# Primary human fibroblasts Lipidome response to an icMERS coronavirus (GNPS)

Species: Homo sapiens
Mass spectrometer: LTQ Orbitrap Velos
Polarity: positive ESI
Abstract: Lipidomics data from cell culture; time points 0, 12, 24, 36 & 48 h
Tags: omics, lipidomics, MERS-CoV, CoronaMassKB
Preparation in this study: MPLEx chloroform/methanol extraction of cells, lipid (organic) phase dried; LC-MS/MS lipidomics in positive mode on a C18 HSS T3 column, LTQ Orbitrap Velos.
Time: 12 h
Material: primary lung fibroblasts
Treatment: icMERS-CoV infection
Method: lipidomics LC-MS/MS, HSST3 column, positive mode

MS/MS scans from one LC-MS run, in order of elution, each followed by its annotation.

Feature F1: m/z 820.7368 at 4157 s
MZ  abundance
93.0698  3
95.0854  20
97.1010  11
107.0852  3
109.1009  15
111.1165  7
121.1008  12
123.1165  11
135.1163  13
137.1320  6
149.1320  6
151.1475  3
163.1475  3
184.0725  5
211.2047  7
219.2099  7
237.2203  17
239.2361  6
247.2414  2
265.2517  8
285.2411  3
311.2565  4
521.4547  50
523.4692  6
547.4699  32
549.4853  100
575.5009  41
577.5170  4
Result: [M+NH4]+ of TG 48:2, C51H94O6 (rule-based lipid annotation). Sum composition; the individual chains are not resolved.
Assigned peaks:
  m/z 95.0854 C7H11+
  m/z 97.1010 C7H13+
  m/z 109.1009 C8H13+
  m/z 111.1165 C8H15+
  m/z 121.1008 C9H13+
  m/z 123.1165 C9H15+
  m/z 135.1163 C10H15+
  m/z 137.1320 C10H17+
  m/z 149.1320 C11H17+
  m/z 211.2047 C14H27O+
  m/z 219.2099 C16H27+
  m/z 237.2203 C16H29O+
  m/z 239.2361 C16H31O+
  m/z 265.2517 C18H33O+
  m/z 311.2565 C19H35O3+
  m/z 521.4547 C33H61O4+
  m/z 523.4692 C33H63O4+
  m/z 547.4699 C35H63O4+
  m/z 549.4853 C35H65O4+
  m/z 575.5009 C37H67O4+
  m/z 577.5170 C37H69O4+

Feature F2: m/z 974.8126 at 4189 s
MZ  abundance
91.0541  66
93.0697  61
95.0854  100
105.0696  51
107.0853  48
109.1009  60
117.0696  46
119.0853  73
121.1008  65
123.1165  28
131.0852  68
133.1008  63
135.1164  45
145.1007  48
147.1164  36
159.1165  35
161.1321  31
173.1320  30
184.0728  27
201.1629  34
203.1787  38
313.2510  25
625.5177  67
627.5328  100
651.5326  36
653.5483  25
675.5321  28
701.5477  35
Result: Lipid: TG 60:9 (C63H104O6, [M+NH4]+).
Assigned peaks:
  m/z 91.0541 C7H7+
  m/z 93.0697 C7H9+
  m/z 95.0854 C7H11+
  m/z 105.0696 C8H9+
  m/z 107.0853 C8H11+
  m/z 109.1009 C8H13+
  m/z 117.0696 C9H9+
  m/z 119.0853 C9H11+
  m/z 121.1008 C9H13+
  m/z 123.1165 C9H15+
  m/z 131.0852 C10H11+
  m/z 133.1008 C10H13+
  m/z 135.1164 C10H15+
  m/z 145.1007 C11H13+
  m/z 147.1164 C11H15+
  m/z 159.1165 C12H15+
  m/z 161.1321 C12H17+
  m/z 173.1320 C13H17+
  m/z 201.1629 C15H21+
  m/z 203.1787 C15H23+
  m/z 313.2510 C22H33O+
  m/z 625.5177 C41H69O4+
  m/z 627.5328 C41H71O4+
  m/z 651.5326 C43H71O4+
  m/z 653.5483 C43H73O4+
  m/z 675.5321 C45H71O4+
  m/z 701.5477 C47H73O4+

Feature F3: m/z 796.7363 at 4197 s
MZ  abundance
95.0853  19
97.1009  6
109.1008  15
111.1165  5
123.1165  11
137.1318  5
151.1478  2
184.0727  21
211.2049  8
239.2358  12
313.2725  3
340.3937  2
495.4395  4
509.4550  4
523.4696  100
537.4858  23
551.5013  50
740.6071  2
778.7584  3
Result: triacylglycerol; TG 46:0; C49H94O6; [M+NH4]+. Sum composition; the individual chains are not resolved.
Assigned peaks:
  m/z 95.0853 C7H11+
  m/z 97.1009 C7H13+
  m/z 109.1008 C8H13+
  m/z 111.1165 C8H15+
  m/z 123.1165 C9H15+
  m/z 137.1318 C10H17+
  m/z 211.2049 C14H27O+
  m/z 239.2358 C16H31O+
  m/z 495.4395 C31H59O4+
  m/z 509.4550 C32H61O4+
  m/z 523.4696 C33H63O4+
  m/z 537.4858 C34H65O4+
  m/z 551.5013 C35H67O4+

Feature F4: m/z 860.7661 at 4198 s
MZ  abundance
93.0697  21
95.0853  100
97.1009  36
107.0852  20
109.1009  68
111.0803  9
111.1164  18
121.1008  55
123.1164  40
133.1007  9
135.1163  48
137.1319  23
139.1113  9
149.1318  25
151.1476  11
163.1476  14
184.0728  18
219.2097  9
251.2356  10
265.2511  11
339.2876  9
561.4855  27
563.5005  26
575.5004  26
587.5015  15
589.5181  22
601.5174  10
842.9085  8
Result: triacylglycerol; TG 51:3; C54H98O6; [M+NH4]+. Sum composition; the individual chains are not resolved.
Assigned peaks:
  m/z 93.0697 C7H9+
  m/z 95.0853 C7H11+
  m/z 97.1009 C7H13+
  m/z 107.0852 C8H11+
  m/z 109.1009 C8H13+
  m/z 111.0803 C7H11O+
  m/z 111.1164 C8H15+
  m/z 121.1008 C9H13+
  m/z 123.1164 C9H15+
  m/z 133.1007 C10H13+
  m/z 135.1163 C10H15+
  m/z 137.1319 C10H17+
  m/z 139.1113 C9H15O+
  m/z 149.1318 C11H17+
  m/z 151.1476 C11H19+
  m/z 163.1476 C12H19+
  m/z 219.2097 C16H27+
  m/z 251.2356 C17H31O+
  m/z 265.2511 C18H33O+
  m/z 339.2876 C21H39O3+
  m/z 561.4855 C36H65O4+
  m/z 563.5005 C36H67O4+
  m/z 575.5004 C37H67O4+
  m/z 587.5015 C38H67O4+
  m/z 589.5181 C38H69O4+
  m/z 601.5174 C39H69O4+

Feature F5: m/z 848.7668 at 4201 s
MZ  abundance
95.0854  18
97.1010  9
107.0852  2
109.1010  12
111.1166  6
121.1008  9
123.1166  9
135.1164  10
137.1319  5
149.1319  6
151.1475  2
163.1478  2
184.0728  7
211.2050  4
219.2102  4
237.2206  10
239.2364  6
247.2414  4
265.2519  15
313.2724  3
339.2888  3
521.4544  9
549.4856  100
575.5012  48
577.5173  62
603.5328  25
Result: triacylglycerol; TG 50:2; C53H98O6; [M+NH4]+.
Assigned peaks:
  m/z 95.0854 C7H11+
  m/z 97.1010 C7H13+
  m/z 109.1010 C8H13+
  m/z 111.1166 C8H15+
  m/z 121.1008 C9H13+
  m/z 123.1166 C9H15+
  m/z 135.1164 C10H15+
  m/z 137.1319 C10H17+
  m/z 149.1319 C11H17+
  m/z 211.2050 C14H27O+
  m/z 237.2206 C16H29O+
  m/z 239.2364 C16H31O+
  m/z 247.2414 C18H31+
  m/z 265.2519 C18H33O+
  m/z 521.4544 C33H61O4+
  m/z 549.4856 C35H65O4+
  m/z 575.5012 C37H67O4+
  m/z 577.5173 C37H69O4+
  m/z 603.5328 C39H71O4+

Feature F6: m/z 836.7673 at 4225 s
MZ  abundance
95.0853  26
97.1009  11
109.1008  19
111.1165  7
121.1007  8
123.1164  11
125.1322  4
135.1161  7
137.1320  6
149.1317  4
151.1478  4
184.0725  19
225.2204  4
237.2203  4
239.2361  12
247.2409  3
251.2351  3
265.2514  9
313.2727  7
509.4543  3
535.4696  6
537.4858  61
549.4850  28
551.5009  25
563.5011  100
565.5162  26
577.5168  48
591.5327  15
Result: Lipid: TG 49:1 (C52H98O6, [M+NH4]+).
Assigned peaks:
  m/z 95.0853 C7H11+
  m/z 97.1009 C7H13+
  m/z 109.1008 C8H13+
  m/z 111.1165 C8H15+
  m/z 121.1007 C9H13+
  m/z 123.1164 C9H15+
  m/z 135.1161 C10H15+
  m/z 137.1320 C10H17+
  m/z 151.1478 C11H19+
  m/z 225.2204 C15H29O+
  m/z 239.2361 C16H31O+
  m/z 265.2514 C18H33O+
  m/z 313.2727 C19H37O3+
  m/z 535.4696 C34H63O4+
  m/z 537.4858 C34H65O4+
  m/z 549.4850 C35H65O4+
  m/z 551.5009 C35H67O4+
  m/z 563.5011 C36H67O4+
  m/z 565.5162 C36H69O4+
  m/z 577.5168 C37H69O4+
  m/z 591.5327 C38H71O4+

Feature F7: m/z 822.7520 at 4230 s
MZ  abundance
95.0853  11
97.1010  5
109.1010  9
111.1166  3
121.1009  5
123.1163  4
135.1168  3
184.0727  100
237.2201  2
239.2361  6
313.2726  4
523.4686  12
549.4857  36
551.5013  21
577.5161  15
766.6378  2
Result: Level 3: TG 48:1 | C51H96O6 | [M+NH4]+. Sum composition; the individual chains are not resolved.
Assigned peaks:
  m/z 95.0853 C7H11+
  m/z 97.1010 C7H13+
  m/z 109.1010 C8H13+
  m/z 121.1009 C9H13+
  m/z 239.2361 C16H31O+
  m/z 523.4686 C33H63O4+
  m/z 549.4857 C35H65O4+
  m/z 551.5013 C35H67O4+
  m/z 577.5161 C37H69O4+

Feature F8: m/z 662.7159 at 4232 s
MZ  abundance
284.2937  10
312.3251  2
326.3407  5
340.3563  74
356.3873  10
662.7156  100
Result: Tentative composition C45H92NO+.
Assigned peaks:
  m/z 284.2937 C18H38NO+
  m/z 326.3407 C21H44NO+
  m/z 340.3563 C22H46NO+
  m/z 356.3873 C23H50NO+
  m/z 662.7156 C45H92NO+ (precursor)

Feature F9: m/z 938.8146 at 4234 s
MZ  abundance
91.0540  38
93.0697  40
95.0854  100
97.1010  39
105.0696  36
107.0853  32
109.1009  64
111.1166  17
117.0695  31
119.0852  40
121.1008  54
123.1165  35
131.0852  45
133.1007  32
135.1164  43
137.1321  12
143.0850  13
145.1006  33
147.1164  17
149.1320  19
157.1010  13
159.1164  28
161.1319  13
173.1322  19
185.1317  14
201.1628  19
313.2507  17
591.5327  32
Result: [M+NH4]+ of TG 57:6, C60H104O6 (rule-based lipid annotation).
Assigned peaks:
  m/z 91.0540 C7H7+
  m/z 93.0697 C7H9+
  m/z 95.0854 C7H11+
  m/z 97.1010 C7H13+
  m/z 105.0696 C8H9+
  m/z 107.0853 C8H11+
  m/z 109.1009 C8H13+
  m/z 111.1166 C8H15+
  m/z 117.0695 C9H9+
  m/z 119.0852 C9H11+
  m/z 121.1008 C9H13+
  m/z 123.1165 C9H15+
  m/z 131.0852 C10H11+
  m/z 133.1007 C10H13+
  m/z 135.1164 C10H15+
  m/z 137.1321 C10H17+
  m/z 143.0850 C11H11+
  m/z 145.1006 C11H13+
  m/z 147.1164 C11H15+
  m/z 149.1320 C11H17+
  m/z 157.1010 C12H13+
  m/z 159.1164 C12H15+
  m/z 161.1319 C12H17+
  m/z 173.1322 C13H17+
  m/z 185.1317 C14H17+
  m/z 201.1628 C15H21+
  m/z 313.2507 C22H33O+
  m/z 591.5327 C38H71O4+

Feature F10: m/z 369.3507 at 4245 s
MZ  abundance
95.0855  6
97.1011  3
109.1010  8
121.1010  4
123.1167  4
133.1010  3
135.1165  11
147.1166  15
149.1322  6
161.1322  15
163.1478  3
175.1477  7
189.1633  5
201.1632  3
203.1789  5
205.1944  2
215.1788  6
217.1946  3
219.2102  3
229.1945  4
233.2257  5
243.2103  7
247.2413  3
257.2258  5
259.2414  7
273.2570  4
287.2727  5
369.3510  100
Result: Ion formula C27H45+; adduct and structure open. Class: Steroids and steroid derivatives.
Assigned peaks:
  m/z 95.0855 C7H11+
  m/z 97.1011 C7H13+
  m/z 109.1010 C8H13+
  m/z 121.1010 C9H13+
  m/z 123.1167 C9H15+
  m/z 133.1010 C10H13+
  m/z 135.1165 C10H15+
  m/z 147.1166 C11H15+
  m/z 149.1322 C11H17+
  m/z 161.1322 C12H17+
  m/z 163.1478 C12H19+
  m/z 175.1477 C13H19+ loss of C14H26
  m/z 189.1633 C14H21+ loss of C13H24
  m/z 201.1632 C15H21+ loss of C12H24
  m/z 203.1789 C15H23+ loss of C12H22
  m/z 205.1944 C15H25+ loss of C12H20
  m/z 215.1788 C16H23+ loss of C11H22
  m/z 217.1946 C16H25+ loss of C11H20
  m/z 219.2102 C16H27+ loss of C11H18
  m/z 229.1945 C17H25+ loss of C10H20
  m/z 233.2257 C17H29+ loss of C10H16
  m/z 243.2103 C18H27+ loss of C9H18
  m/z 247.2413 C18H31+ loss of C9H14
  m/z 257.2258 C19H29+ loss of C8H16
  m/z 259.2414 C19H31+ loss of C8H14
  m/z 273.2570 C20H33+ loss of C7H12
  m/z 287.2727 C21H35+ loss of C6H10
  m/z 369.3510 C27H45+ (precursor)

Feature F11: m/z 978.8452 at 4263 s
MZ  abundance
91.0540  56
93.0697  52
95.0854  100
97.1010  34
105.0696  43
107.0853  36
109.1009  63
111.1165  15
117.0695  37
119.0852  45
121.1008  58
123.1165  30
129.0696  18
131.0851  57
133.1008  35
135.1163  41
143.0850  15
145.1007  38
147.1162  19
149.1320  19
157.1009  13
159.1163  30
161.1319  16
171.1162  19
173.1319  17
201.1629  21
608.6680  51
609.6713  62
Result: Tentative composition C63H112NO6+. Class: Glycerolipids.
Assigned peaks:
  m/z 91.0540 C7H7+
  m/z 93.0697 C7H9+
  m/z 95.0854 C7H11+
  m/z 97.1010 C7H13+
  m/z 105.0696 C8H9+
  m/z 107.0853 C8H11+
  m/z 109.1009 C8H13+
  m/z 111.1165 C8H15+
  m/z 117.0695 C9H9+
  m/z 119.0852 C9H11+
  m/z 121.1008 C9H13+
  m/z 123.1165 C9H15+
  m/z 129.0696 C10H9+
  m/z 131.0851 C10H11+
  m/z 133.1008 C10H13+
  m/z 135.1163 C10H15+
  m/z 143.0850 C11H11+
  m/z 145.1007 C11H13+
  m/z 147.1162 C11H15+
  m/z 149.1320 C11H17+
  m/z 157.1009 C12H13+
  m/z 159.1163 C12H15+
  m/z 161.1319 C12H17+
  m/z 171.1162 C13H15+
  m/z 173.1319 C13H17+
  m/z 201.1629 C15H21+
  m/z 608.6680 C41H86NO+

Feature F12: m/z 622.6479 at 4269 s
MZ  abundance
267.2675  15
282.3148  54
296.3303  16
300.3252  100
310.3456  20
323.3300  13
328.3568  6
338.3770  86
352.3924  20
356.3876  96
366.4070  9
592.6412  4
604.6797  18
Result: Ion formula C41H84NO2+; adduct and structure open.
Assigned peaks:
  m/z 267.2675 C18H35O+
  m/z 282.3148 C19H40N+
  m/z 296.3303 C20H42N+
  m/z 300.3252 C19H42NO+
  m/z 310.3456 C21H44N+
  m/z 323.3300 C22H43O+
  m/z 328.3568 C21H46NO+
  m/z 338.3770 C23H48N+
  m/z 352.3924 C24H50N+
  m/z 356.3876 C23H50NO+
  m/z 366.4070 C25H52N+
  m/z 592.6412 C40H82NO+ loss of CH2O
